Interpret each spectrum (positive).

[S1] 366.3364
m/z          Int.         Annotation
86.0965      999          C5H12N+
104.1070     122          C5H14NO+
366.3367     267          C23H44NO2+ (precursor)
Likely formula C23H43NO2 ([M+H]+, ion C23H44NO2+). Class: Fatty Acyls. It comes off at 650 s.
Possible structures for C23H43NO2 [M+H]+ (probability): CCCCCC=CCC=CCCCCCCCC(=O)OCCCCCN (in silico), p=15% | CCCCCC=CCC=CCCCCCCCC(=O)NCCCCCO (in silico), p=6% | none of these, p=79%

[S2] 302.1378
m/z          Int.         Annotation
130.0651     193          C9H8N+ loss of C8H12O4
158.0601     504          C10H8NO+ loss of C7H12O3
172.0757     282          C11H10NO+ loss of C6H10O3
200.1069     190          C13H14NO+ loss of C4H6O3
214.1227     999          C14H16NO+ loss of C3H4O3
242.1176     135          C15H16NO2+ loss of C2H4O2
246.0760     210          C13H12NO4+ loss of C4H8
256.1330     88           C16H18NO2+ loss of CH2O2
284.1276     68           C17H18NO3+ loss of H2O
302.1380     88           C17H20NO4+ (precursor)
Likely formula C17H19NO4 ([M+H]+, ion C17H20NO4+). It comes off at 652 s.

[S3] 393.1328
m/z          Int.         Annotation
121.0284     745          C7H5O2+
131.0491     484          C9H7O+
159.0442     384          C10H7O2+
175.1118     718          C12H15O+
203.0338     667          C11H7O4+ loss of C12H14O2
263.0700     551          C17H11O3+ loss of C6H10O3
265.0856     360          C17H13O3+ loss of C6H8O3
319.1325     999          C21H19O3+ loss of C2H2O3
347.1279     650          C22H19O4+ loss of CH2O2
393.1331     457          C23H21O6+ (precursor)
The ion is C23H21O6+. It comes off at 656 s.

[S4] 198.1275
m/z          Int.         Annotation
142.0651     370          C10H8N+ loss of C4H8
156.0807     26           C11H10N+ loss of C3H6
160.0757     287
198.1277     999          C14H16N+ (precursor)
The ion is C14H16N+. It comes off at 657 s.

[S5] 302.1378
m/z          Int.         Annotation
130.0652     185          C9H8N+ loss of C8H12O4
158.0602     486          C10H8NO+ loss of C7H12O3
172.0757     288          C11H10NO+ loss of C6H10O3
200.1070     202          C13H14NO+ loss of C4H6O3
214.1228     999          C14H16NO+ loss of C3H4O3
242.1177     132          C15H16NO2+ loss of C2H4O2
246.0759     202          C13H12NO4+ loss of C4H8
256.1331     88           C16H18NO2+ loss of CH2O2
284.1279     72           C17H18NO3+ loss of H2O
302.1372     87           C17H20NO4+ (precursor)
Likely formula C17H19NO4 ([M+H]+, ion C17H20NO4+). It comes off at 661 s.

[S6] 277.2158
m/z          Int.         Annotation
79.0544      218          C6H7+ loss of C12H22O2
81.0701      316          C6H9+ loss of C12H20O2
93.0700      460          C7H9+ loss of C11H20O2
105.0699     234          C8H9+ loss of C10H20O2
107.0855     233          C8H11+ loss of C10H18O2
119.0856     256          C9H11+ loss of C9H18O2
133.1012     290          C10H13+ loss of C8H16O2
147.1168     317          C11H15+ loss of C7H14O2
217.1953     243          C16H25+ loss of C2H4O2
277.2159     999          C18H29O2+ (precursor)
The ion is C18H29O2+. It comes off at 662 s.

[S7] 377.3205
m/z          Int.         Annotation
81.0700      695          C6H9+
83.0857      806          C6H11+
125.1325     259          C9H17+
157.1013     285          C12H13+
183.1169     320          C14H15+ loss of C14H26
251.1793     546          C19H23+ loss of C9H18
252.1873     357          C19H24+•
253.1951     341          C19H25+ loss of C9H16
293.2261     333          C22H29+ loss of C6H12
377.3206     999          C28H41+ (precursor)
The ion is C28H41+. Class: Steroids and steroid derivatives. It comes off at 663 s.
Possible structures (probability): CC(C)C(C)C=CC(C)C1CCC2C3=CC=C4C=CCCC4(C)C3=CCC21C as [M+H]+, p=10% | 1alpha-hydroxyvitamin D2, C=C1C(=CC=C2CCCC3(C)C2CCC3C(C)C=CC(C)C(C)C)CC(O)CC1O as [M+H-2H2O]+, p=3% | none of these, p=87%

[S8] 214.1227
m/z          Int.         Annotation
108.0444     100          C6H6NO+ loss of C8H10
109.0523     186          C6H7NO+•
118.0652     135          C8H8N+ loss of C6H8O
120.0808     70           C8H10N+ loss of C6H6O
121.0887     73           C8H11N+•
130.0652     304          C9H8N+ loss of C5H8O
146.0602     187          C9H8NO+ loss of C5H8
158.0602     340          C10H8NO+ loss of C4H8
186.1278     135          C13H16N+ loss of CO
214.1228     999          C14H16NO+ (precursor)
The ion is C14H16NO+. It comes off at 667 s.

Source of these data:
Source: Ampelomyces
Mass spectrometer: Q Exactive
Sample metadata: material: fungal Mycelia; extract: methanol-water (1:1); method: Scherzo column, positive ESI, Q Exactive
Data set: Tomato Endophyte Positive Mode
Repository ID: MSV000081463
